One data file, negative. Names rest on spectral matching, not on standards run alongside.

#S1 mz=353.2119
353.212 -- 100 C23H29O3- (precursor)
163.113 -- 92 C11H15O- (loss of C12H14O2)
177.092 -- 71 C11H13O2- (loss of C12H16O)
96.960 -- 6
164.116 -- 5
178.095 -- 4
191.056 -- 1
Ion C23H29O3-, likely [M-H]- of C23H30O3; structure open. Confidence 1.00. Collision energy 27.5.
Structure candidates for C23H30O3 [M-H]-, most likely first: Cc1cc(Cc2cc(C)cc(C(C)(C)C=O)c2O)c(O)c(C(C)(C)C)c1 (in silico) (0.10) | Cc1cc(C(C)(C)C)cc(Cc2cc(C(C)(C)C)cc(C=O)c2O)c1O (0.09) | Cc1cc(Cc2cc(C=O)cc(C(C)(C)C)c2O)c(O)c(C(C)(C)C)c1 (in silico) (0.04) | bis(3-tert-butyl-2-hydroxy-5-methylphenyl)methanone, Cc1cc(C(=O)c2cc(C)cc(C(C)(C)C)c2O)c(O)c(C(C)(C)C)c1 (0.03) | none of these (0.74)

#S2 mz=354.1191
115.004 -- 100 C4H3O4-
206.082 -- 88 C11H12NO3- (loss of C5H8O5)
354.120 -- 60 C16H20NO8- (precursor)
238.108 -- 59 C12H16NO4- (loss of C4H4O4)
71.014 -- 43 C3H3O2-
310.130 -- 37 C15H20NO6- (loss of CO2)
69.035 -- 19 C4H5O-
164.072 -- 16 C9H10NO2- (loss of C7H10O6)
73.029 -- 14 C3H5O2-
146.061 -- 13 C9H8NO-
Ion formula C16H20NO8-; adduct and structure open. Class: Carboxylic acids and derivatives. Confidence 0.98. Collision energy 27.5.

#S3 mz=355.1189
160.053 -- 100 C10H8O2-•
355.119 -- 51 C20H19O6- (precursor)
159.045 -- 27 C10H7O2- (loss of C10H12O4)
175.077 -- 21 C11H11O2- (loss of C9H8O4)
219.066 -- 21 C12H11O4- (loss of C8H8O2)
174.069 -- 9
143.050 -- 7 C10H7O-
161.056 -- 5
204.043 -- 4
173.060 -- 4
Ion C20H19O6-, likely [M-H]- of C20H20O6; structure open. Confidence 0.98. Collision energy 27.5.
Structure candidates for C20H20O6 [M-H]-, most likely first: Acutissimalignan b, COc1cc(C=C2C(=O)OCC2Cc2ccc(O)c(OC)c2)ccc1O (0.28) | Pluviatolide, COc1cc(CC2C(=O)OCC2Cc2ccc3c(c2)OCO3)ccc1O (0.04) | none of these (0.68)

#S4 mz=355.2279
179.108 -- 100 C11H15O2- (loss of C12H16O)
340.204 -- 84 C22H28O3-•
355.228 -- 75 C23H31O3- (precursor)
177.092 -- 69 C11H13O2- (loss of C12H18O)
163.113 -- 50 C11H15O- (loss of C12H16O2)
337.217 -- 48 C23H29O2- (loss of H2O)
298.157 -- 41 C19H22O3-•
135.045 -- 22 C8H7O2-
178.100 -- 19 C11H14O2-•
164.084 -- 15 C10H12O2-•
Ion C23H31O3-, likely [M-H]- of C23H32O3; structure open. Confidence 0.99. Collision energy 27.5.

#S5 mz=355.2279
337.217 -- 100 C23H29O2- (loss of H2O)
338.222 -- 14
280.147 -- 8
163.113 -- 3
61.988 -- 3
355.228 -- 2 C23H31O3- (precursor)
307.170 -- 2
147.082 -- 2
321.185 -- 2
322.195 -- 1
Ion C23H31O3-, likely [M-H]- of C23H32O3; structure open. Class: Benzene and substituted derivatives. Confidence 0.99. Collision energy 27.5.
Structure candidates for C23H32O3 [M-H]-, most likely first: Cc1cc(O)c(C(C)(C)C)cc1C(O)c1cc(C(C)(C)C)c(O)cc1C (in silico) (0.15) | Cc1cc(C(O)c2cc(C)c(O)c(C(C)(C)C)c2)cc(C(C)(C)C)c1O (in silico) (0.03) | none of these (0.82)

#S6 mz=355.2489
355.249 -- 100 C20H35O5- (precursor)
225.150 -- 27 C13H21O3- (loss of C7H14O2)
97.066 -- 18 C6H9O-
193.123 -- 16 C12H17O2- (loss of C8H18O3)
253.144 -- 3 C14H21O4- (loss of C6H14O)
69.035 -- 3 C4H5O-
257.176 -- 3 C14H25O4- (loss of C6H10O)
165.130 -- 2 C11H17O- (loss of C9H18O4)
59.014 -- 2 C2H3O2-
221.118 -- 2
Ion C20H35O5-, likely [M-H]- of C20H36O5; structure open. Confidence 0.97. Collision energy 27.5.

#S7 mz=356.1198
61.988 -- 100
293.124 -- 17
59.014 -- 6 C2H3O2-
131.071 -- 5 C6H11O3-
71.014 -- 2
89.025 -- 2
115.004 -- 2
190.088 -- 2
208.099 -- 2
101.024 -- 1
Level 4: C12H22NO11-. Collision energy 27.5.

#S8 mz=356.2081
61.988 -- 100
121.030 -- 10 C7H5O2-
208.191 -- 7
62.015 -- 6
Ion formula C18H30NO6-; adduct and structure open. Confidence 0.95. Collision energy 27.5.

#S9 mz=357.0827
125.024 -- 100 C6H5O3-
167.035 -- 58 C8H7O4- (loss of C7H10O6)
123.045 -- 19 C7H7O2-
195.030 -- 18 C9H7O5- (loss of C6H10O5)
357.083 -- 15 C15H17O10- (precursor)
191.035 -- 11 C10H7O4- (loss of C5H10O6)
149.024 -- 10 C8H5O3-
83.014 -- 7 C4H3O2-
287.077 -- 7 C12H15O8- (loss of C3H2O2)
209.046 -- 6 C10H9O5- (loss of C5H8O5)
Ion C15H17O10-, likely [M-H]- of C15H18O10; structure open. Confidence 0.99. Collision energy 27.5.

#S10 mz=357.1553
173.046 -- 100 C7H9O5- (loss of C10H16O3)
93.035 -- 35 C6H5O-
357.157 -- 18 C17H25O8- (precursor)
183.103 -- 16 C10H15O3- (loss of C7H10O5)
111.045 -- 6 C6H7O2-
67.019 -- 5 C4H3O-
155.035 -- 5 C7H7O4-
137.024 -- 4 C7H5O3-
71.014 -- 4
327.123 -- 3
Ion C17H25O8-, likely [M-H]- of C17H26O8; structure open. Class: Organooxygen compounds. Confidence 0.96. Collision energy 27.5.

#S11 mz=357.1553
173.045 -- 100 C7H9O5- (loss of C10H16O3)
93.035 -- 24 C6H5O-
357.155 -- 9 C17H25O8- (precursor)
183.102 -- 8 C10H15O3- (loss of C7H10O5)
155.035 -- 5 C7H7O4-
111.045 -- 5 C6H7O2-
137.024 -- 5 C7H5O3-
67.019 -- 4 C4H3O-
174.049 -- 4
71.014 -- 3
Ion formula C17H25O8-; adduct and structure open. Class: Organooxygen compounds. Confidence 0.96. Collision energy 27.5.

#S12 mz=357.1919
171.103 -- 100 C9H15O3- (loss of C9H14O4)
81.035 -- 86 C5H5O-
99.045 -- 78 C5H7O2-
235.134 -- 72 C14H19O3- (loss of C4H10O4)
253.145 -- 67 C14H21O4- (loss of C4H8O3)
57.035 -- 66 C3H5O-
83.050 -- 58 C5H7O-
109.030 -- 53 C6H5O2-
193.123 -- 47 C12H17O2- (loss of C6H12O5)
209.118 -- 41 C12H17O3- (loss of C6H12O4)
Ion formula C18H29O7-; adduct and structure open. Confidence 1.00. Collision energy 27.5.

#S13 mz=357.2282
357.228 -- 100 C19H33O6- (precursor)
225.149 -- 17 C13H21O3- (loss of C6H12O3)
171.103 -- 14 C9H15O3- (loss of C10H18O3)
193.123 -- 14 C12H17O2- (loss of C7H16O4)
243.160 -- 10 C13H23O4- (loss of C6H10O2)
269.175 -- 10 C15H25O4- (loss of C4H8O2)
209.118 -- 8 C12H17O3- (loss of C7H16O3)
84.022 -- 7
95.050 -- 6 C6H7O-
83.050 -- 6 C5H7O-
Ion C19H33O6-, likely [M-H]- of C19H34O6; structure open. Confidence 0.98. Collision energy 27.5.

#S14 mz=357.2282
357.228 -- 100 C19H33O6- (precursor)
225.150 -- 24 C13H21O3- (loss of C6H12O3)
193.123 -- 18 C12H17O2- (loss of C7H16O4)
171.103 -- 15 C9H15O3- (loss of C10H18O3)
243.160 -- 15 C13H23O4- (loss of C6H10O2)
95.050 -- 7 C6H7O-
84.022 -- 7
269.175 -- 5 C15H25O4- (loss of C4H8O2)
125.098 -- 5 C8H13O-
211.134 -- 4 C12H19O3- (loss of C7H14O3)
Ion C19H33O6-, likely [M-H]- of C19H34O6; structure open. Class: Fatty Acyls. Confidence 0.99. Collision energy 27.5.

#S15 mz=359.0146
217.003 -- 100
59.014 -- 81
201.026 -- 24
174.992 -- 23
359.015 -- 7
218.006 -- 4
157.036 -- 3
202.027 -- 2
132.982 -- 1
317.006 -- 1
Not annotated. Collision energy 27.5.

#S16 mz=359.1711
185.118 -- 100 C10H17O3- (loss of C7H10O5)
197.082 -- 13 C10H13O4- (loss of C7H14O4)
135.082 -- 10 C9H11O-
153.092 -- 8 C9H13O2-
359.172 -- 8 C17H27O8- (precursor)
186.122 -- 6
59.014 -- 5 C2H3O2-
173.045 -- 5 C7H9O5- (loss of C10H18O3)
71.014 -- 3
155.035 -- 3
Ion C17H27O8-, likely [M-H]- of C17H28O8; structure open. Class: Organooxygen compounds. Confidence 0.89. Collision energy 27.5.

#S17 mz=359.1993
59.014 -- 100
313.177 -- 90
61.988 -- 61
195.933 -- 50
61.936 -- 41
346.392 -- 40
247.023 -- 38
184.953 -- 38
Unknown. Collision energy 27.5.

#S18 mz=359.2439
285.207 -- 100 C16H29O4- (loss of C3H6O2)
223.207 -- 79 C15H27O- (loss of C4H8O5)
267.196 -- 63 C16H27O3- (loss of C3H8O3)
359.244 -- 56 C19H35O6- (precursor)
286.210 -- 10
59.014 -- 9 C2H3O2-
207.102 -- 9
224.210 -- 7
71.014 -- 7 C3H3O2-
109.066 -- 6 C7H9O-
Ion formula C19H35O6-; adduct and structure open. Confidence 1.00. Collision energy 27.5.

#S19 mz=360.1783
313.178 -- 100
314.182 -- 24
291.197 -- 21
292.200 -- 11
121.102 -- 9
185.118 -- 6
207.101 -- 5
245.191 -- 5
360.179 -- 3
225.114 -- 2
Unknown. Collision energy 27.5.

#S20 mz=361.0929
361.093 -- 100 C18H17O8- (precursor)
315.087 -- 54 C17H15O6- (loss of CH2O2)
343.082 -- 40 C18H15O7- (loss of H2O)
237.092 -- 30 C16H13O2- (loss of C2H4O6)
253.087 -- 25 C16H13O3- (loss of C2H4O5)
281.082 -- 18 C17H13O4- (loss of CH4O4)
72.993 -- 15 C2HO3-
219.081 -- 14 C16H11O- (loss of C2H6O7)
225.092 -- 10 C15H13O2- (loss of C3H4O6)
207.081 -- 10 C15H11O- (loss of C3H6O7)
Ion formula C18H17O8-; adduct and structure open. Confidence 1.00. Collision energy 27.5.

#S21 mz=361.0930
361.093 -- 100 C18H17O8- (precursor)
315.087 -- 57 C17H15O6- (loss of CH2O2)
343.082 -- 40 C18H15O7- (loss of H2O)
237.092 -- 30 C16H13O2- (loss of C2H4O6)
253.087 -- 28 C16H13O3- (loss of C2H4O5)
281.082 -- 19 C17H13O4- (loss of CH4O4)
72.993 -- 18 C2HO3-
219.082 -- 14 C16H11O- (loss of C2H6O7)
207.081 -- 11 C15H11O- (loss of C3H6O7)
225.092 -- 9 C15H13O2- (loss of C3H4O6)
Ion formula C18H17O8-; adduct and structure open. Confidence 1.00. Collision energy 27.5.

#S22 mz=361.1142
59.014 -- 100 C2H3O2-
123.009 -- 95
138.032 -- 73 C7H6O3-•
301.094 -- 39 C13H17O8- (loss of C2H4O2)
71.014 -- 31 C3H3O2-
217.003 -- 29
161.046 -- 27 C6H9O5-
139.040 -- 27 C7H7O3-
202.988 -- 23
124.017 -- 19 C6H4O3-•
Ion formula C15H21O10-; adduct and structure open. Class: Organooxygen compounds. Confidence 1.00. Collision energy 27.5.

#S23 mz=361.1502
59.014 -- 100 C2H3O2-
361.150 -- 86 C16H25O9- (precursor)
71.014 -- 41 C3H3O2-
89.024 -- 38 C3H5O3-
101.024 -- 28 C4H5O3-
113.024 -- 15 C5H5O3-
119.035 -- 15 C4H7O4-
85.030 -- 9 C4H5O2-
95.014 -- 4
83.013 -- 2
Ion C16H25O9-, likely [M-H]- of C16H26O9; structure open. Confidence 0.99. Collision energy 27.5.

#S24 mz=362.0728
137.024 -- 100 C7H5O3-
299.077 -- 40
61.988 -- 27
59.014 -- 13 C2H3O2-
71.014 -- 7 C3H3O2-
89.024 -- 5 C3H5O3-
101.024 -- 5 C4H5O3-
138.028 -- 4
300.081 -- 3
113.024 -- 3
Level 4: C13H16NO11-. Collision energy 27.5.

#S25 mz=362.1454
59.014 -- 100 C2H3O2-
140.072 -- 42 C7H10NO2-
71.014 -- 18 C3H3O2-
89.024 -- 18 C3H5O3-
101.025 -- 11 C4H5O3-
119.035 -- 7 C4H7O4-
113.024 -- 7 C5H5O3-
179.057 -- 5 C6H11O6- (loss of C9H13NO3)
201.113 -- 4
85.030 -- 3
Ion formula C15H24NO9-; adduct and structure open. Confidence 0.95. Collision energy 27.5.

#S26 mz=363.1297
363.130 -- 100 C15H23O10- (precursor)
59.014 -- 92 C2H3O2-
71.014 -- 40 C3H3O2-
89.024 -- 38 C3H5O3-
101.024 -- 26 C4H5O3-
113.025 -- 15 C5H5O3-
85.030 -- 15 C4H5O2-
119.035 -- 13 C4H7O4-
61.988 -- 13
73.029 -- 6 C3H5O2-
Ion formula C15H23O10-; adduct and structure open. Confidence 1.00. Collision energy 27.5.

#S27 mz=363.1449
135.045 -- 100 C8H7O2-
179.035 -- 83 C9H7O4- (loss of C10H16O3)
331.119 -- 72 C18H19O6- (loss of CH4O)
161.024 -- 41 C9H5O3-
69.035 -- 26 C4H5O-
133.030 -- 12 C8H5O2-
134.038 -- 9
261.077 -- 8 C14H13O5- (loss of C5H10O2)
332.122 -- 7
136.049 -- 5
Ion C19H23O7-, likely [M-H]- of C19H24O7; structure open. Class: Cinnamic acids and derivatives. Confidence 0.99. Collision energy 27.5.

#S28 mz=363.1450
135.045 -- 100 C8H7O2-
179.035 -- 83 C9H7O4- (loss of C10H16O3)
331.119 -- 69 C18H19O6- (loss of CH4O)
161.024 -- 40 C9H5O3-
69.035 -- 25 C4H5O-
133.030 -- 11 C8H5O2-
261.077 -- 8 C14H13O5- (loss of C5H10O2)
134.038 -- 7
332.122 -- 6
136.048 -- 4
Ion C19H23O7-, likely [M-H]- of C19H24O7; structure open. Class: Cinnamic acids and derivatives. Confidence 0.99. Collision energy 27.5.

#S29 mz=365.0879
133.030 -- 100 C8H5O2-
177.019 -- 48 C9H5O4- (loss of C8H12O5)
59.014 -- 23 C2H3O2-
105.035 -- 18 C7H5O-
135.045 -- 11 C8H7O2-
71.014 -- 11 C3H3O2-
89.024 -- 8 C3H5O3-
95.050 -- 6 C6H7O-
101.024 -- 6 C4H5O3-
113.025 -- 4 C5H5O3-
Ion C17H17O9-, likely [M-H]- of C17H18O9; structure open. Confidence 0.93. Collision energy 27.5.
Structure candidates for C17H18O9 [M-H]-, most likely first: COC(=O)C1(O)CC(O)C(O)C(OC(=O)C=CC2=CC(=O)C(=O)C=C2)C1 (in silico) (0.11) | none of these (0.89)

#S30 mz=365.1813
73.029 -- 100 C3H5O2-
365.181 -- 92 C16H29O9- (precursor)
59.014 -- 12 C2H3O2-
101.024 -- 12 C4H5O3-
71.014 -- 10 C3H3O2-
85.029 -- 7 C4H5O2-
113.024 -- 5 C5H5O3-
291.145 -- 4 C13H23O7- (loss of C3H6O2)
161.045 -- 3
89.024 -- 2
Ion formula C16H29O9-; adduct and structure open. Confidence 1.00. Collision energy 27.5.

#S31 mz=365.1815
365.181 -- 100 C16H29O9- (precursor)
59.014 -- 60 C2H3O2-
73.029 -- 49 C3H5O2-
101.024 -- 16 C4H5O3-
71.014 -- 13 C3H3O2-
113.025 -- 7 C5H5O3-
85.029 -- 7 C4H5O2-
161.046 -- 5 C6H9O5-
89.024 -- 4 C3H5O3-
83.014 -- 3 C4H3O2-
Ion formula C16H29O9-; adduct and structure open. Confidence 1.00. Collision energy 27.5.

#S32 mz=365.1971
293.212 -- 100 C18H29O3- (loss of C2O3)
275.202 -- 13 C18H27O2- (loss of C2H2O4)
294.216 -- 10
223.134 -- 8 C13H19O3- (loss of C7H10O3)
195.139 -- 6 C12H19O2- (loss of C8H10O4)
59.014 -- 5 C2H3O2-
171.103 -- 4
327.217 -- 4
256.132 -- 3
329.233 -- 3
Ion C20H29O6-, likely [M-H]- of C20H30O6; structure open. Confidence 0.95. Collision energy 27.5.

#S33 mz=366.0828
160.040 -- 100 C9H6NO2-
366.083 -- 21 C16H16NO9- (precursor)
161.044 -- 5
204.030 -- 4 C10H6NO4- (loss of C6H10O5)
116.051 -- 3
59.014 -- 1
Ion C16H16NO9-, likely [M-H]- of C16H17NO9; structure open. Confidence 1.00. Collision energy 27.5.
Structure candidates for C16H17NO9 [M-H]-, most likely first: Xanthurenate-8-O-glucoside, O=C(O)c1cc(O)c2cccc(OC3OC(CO)C(O)C(O)C3O)c2n1 (0.35) | Zeanoside B, O=C(O)c1cc(=O)[nH]c2c(OC3OC(CO)C(O)C(O)C3O)cccc12 (0.16) | O=C(O)c1cc(OC2OC(CO)C(O)C(O)C2O)nc2c(O)cccc12 (in silico) (0.03) | none of these (0.46)

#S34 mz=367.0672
111.009 -- 100 C5H3O3-
93.035 -- 61 C6H5O-
173.045 -- 41 C7H9O5- (loss of C9H6O5)
173.009 -- 33 C6H5O6- (loss of C10H10O4)
134.038 -- 19 C8H6O2-•
85.030 -- 18 C4H5O2-
59.014 -- 16 C2H3O2-
67.019 -- 15 C4H3O-
154.999 -- 14
87.009 -- 12 C3H3O3-
Ion C16H15O10-, likely [M-H]- of C16H16O10; structure open. Confidence 1.00. Collision energy 27.5.

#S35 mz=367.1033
191.056 -- 100 C7H11O6- quinate
93.035 -- 28 C6H5O-
173.045 -- 13 C7H9O5- (*C1CC(O)(C(=O)O)CC(O)C1O)
134.037 -- 13 C8H6O2-•
87.009 -- 7 C3H3O3-
193.051 -- 6 C10H9O4- (*OC(=O)C=Cc1ccc(O)c(OC)c1)
85.030 -- 5 C4H5O2-
367.103 -- 5 C17H19O9- (precursor)
67.019 -- 5 C4H3O-
111.045 -- 4 C6H7O2-
Putatively 3-O-Feruloylquinic acid (C17H20O9, [M-H]-): COc1cc(C=CC(=O)OC2CC(O)(C(=O)O)CC(O)C2O)ccc1O A positional isomer or stereoisomer could give the same spectrum. Collision energy 27.5.

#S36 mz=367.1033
191.056 -- 100 C7H11O6- quinate
85.030 -- 8 C4H5O2-
93.035 -- 6 C6H5O-
192.060 -- 4
173.045 -- 4 C7H9O5- (*C1CC(O)(C(=O)O)CC(O)C1O)
134.037 -- 3
367.103 -- 3 C17H19O9- (precursor)
87.009 -- 3 C3H3O3-
59.014 -- 2 C2H3O2- acetate or sugar cross-ring ion
111.045 -- 2 C6H7O2-
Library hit: 3-O-Feruloylquinic acid; C17H20O9; [M-H]-; COc1cc(C=CC(=O)OC2CC(O)(C(=O)O)CC(O)C2O)ccc1O. Collision energy 27.5.

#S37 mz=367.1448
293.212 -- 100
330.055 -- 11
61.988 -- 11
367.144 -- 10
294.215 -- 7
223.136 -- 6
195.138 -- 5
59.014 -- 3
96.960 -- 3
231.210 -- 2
Unknown. Collision energy 27.5.

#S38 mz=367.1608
235.119 -- 100 C10H19O6- (loss of C5H8O4)
367.161 -- 88 C15H27O10- (precursor)
101.024 -- 60 C4H5O3-
71.014 -- 47 C3H3O2-
59.014 -- 40 C2H3O2-
191.056 -- 34 C7H11O6- (loss of C8H16O4)
73.029 -- 31 C3H5O2-
85.030 -- 29 C4H5O2-
113.024 -- 22 C5H5O3-
161.046 -- 17 C6H9O5-
Ion formula C15H27O10-; adduct and structure open. Confidence 1.00. Collision energy 27.5.
